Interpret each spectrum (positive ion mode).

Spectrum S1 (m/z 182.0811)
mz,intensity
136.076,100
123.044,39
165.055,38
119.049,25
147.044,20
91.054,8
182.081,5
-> Neutral formula C9H11NO3 ([M+H]+); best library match Tyrosine, SMILES C(c1ccc(O)cc1)C(N)C(=O)O. It comes off at 0.3 min.
Peaks: 182.081 precursor | 165.055 C9H9O3+ | 147.044 C9H7O2+ | 136.076 C8H10NO+ | 123.044 C7H7O2+ | 119.049 C8H7O+ | 91.054 C7H7+

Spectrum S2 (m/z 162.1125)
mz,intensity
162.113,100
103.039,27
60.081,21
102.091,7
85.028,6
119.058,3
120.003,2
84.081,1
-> Composition C7H16NO3+; not identified further. Confidence 1.00. It comes off at 0.3 min.
Peaks: 162.113 precursor | 103.039 C4H7O3+ | 102.091 C5H12NO+ | 85.028 C4H5O2+ | 84.081 C5H10N+ | 60.081 C3H10N+

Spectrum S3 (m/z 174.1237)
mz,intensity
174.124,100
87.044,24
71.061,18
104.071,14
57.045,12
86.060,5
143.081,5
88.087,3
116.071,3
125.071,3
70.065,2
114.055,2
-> Likely formula C7H15N3O2 ([M+H]+, ion C7H16N3O2+). Confidence 0.99. It comes off at 0.4 min.
Candidates for C7H15N3O2 [M+H]+, with the chance of each: 21% CN=C(NC)NCCCC(=O)O (in silico) | 79% none of these
Peaks: 174.124 precursor | 143.081 C6H11N2O2+ | 125.071 C6H9N2O+ | 116.071 C5H10NO2+ | 114.055 C5H8NO2+ | 104.071 C4H10NO2+ | 88.087 C3H10N3+ | 87.044 C4H7O2+ | 86.060 C4H8NO+ | 71.061 C3H7N2+ | 70.065 C4H8N+ | 57.045 C2H5N2+

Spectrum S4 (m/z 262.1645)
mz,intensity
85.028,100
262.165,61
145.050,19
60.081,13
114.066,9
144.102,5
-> acylcarnitine; CAR 5:0;O; C12H23NO5; [M+H]+. The places of the oxygens and of any double bond are not determined. It comes off at 0.4 min.
Peaks: 262.165 precursor | 145.050 C6H9O4+ | 144.102 C7H14NO2+ | 85.028 C4H5O2+ | 60.081 C3H10N+

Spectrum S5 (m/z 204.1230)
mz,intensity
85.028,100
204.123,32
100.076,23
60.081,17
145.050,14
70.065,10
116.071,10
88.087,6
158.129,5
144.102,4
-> Composition C9H18NO4+; not identified further. Confidence 1.00. It comes off at 0.3 min.
Peaks: 204.123 precursor | 145.050 C6H9O4+ | 144.102 C7H14NO2+ | 116.071 C5H10NO2+ | 100.076 C5H10NO+ | 85.028 C4H5O2+ | 70.065 C4H8N+ | 60.081 C3H10N+

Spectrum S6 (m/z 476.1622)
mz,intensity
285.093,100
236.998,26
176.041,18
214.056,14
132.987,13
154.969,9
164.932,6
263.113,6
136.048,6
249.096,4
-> No annotation. It comes off at 0.3 min.

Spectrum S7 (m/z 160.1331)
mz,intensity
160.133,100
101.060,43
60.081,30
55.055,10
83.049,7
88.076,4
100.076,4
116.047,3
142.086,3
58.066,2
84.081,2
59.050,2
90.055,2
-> Composition C8H18NO2+; not identified further. Confidence 1.00. It comes off at 0.3 min.
Peaks: 160.133 precursor | 101.060 C5H9O2+ | 100.076 C5H10NO+ | 90.055 C3H8NO2+ | 88.076 C4H10NO+ | 84.081 C5H10N+ | 83.049 C5H7O+ | 60.081 C3H10N+ | 59.050 C3H7O+ | 58.066 C3H8N+ | 55.055 C4H7+

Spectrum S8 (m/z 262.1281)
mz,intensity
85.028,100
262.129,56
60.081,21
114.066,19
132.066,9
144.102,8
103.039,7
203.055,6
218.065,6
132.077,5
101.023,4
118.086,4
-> Fragments are those of a acylcarnitine. Mass fits CAR 4:1;O2, C11H19NO6, as [M+H]+. It comes off at 0.3 min.
Peaks: 262.129 precursor | 218.065 C8H12NO6+ | 203.055 C8H11O6+ | 144.102 C7H14NO2+ | 132.066 C5H10NO3+ | 118.086 C5H12NO2+ | 103.039 C4H7O3+ | 101.023 C4H5O3+ | 85.028 C4H5O2+ | 60.081 C3H10N+

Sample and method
Organism or sample type: Homo sapiens
Instrument: Q Exactive
Method: C18 RP-UHPLC, positive mode, Q Exactive
Material: urine
Study: IIN - Seed Urine Data
Repository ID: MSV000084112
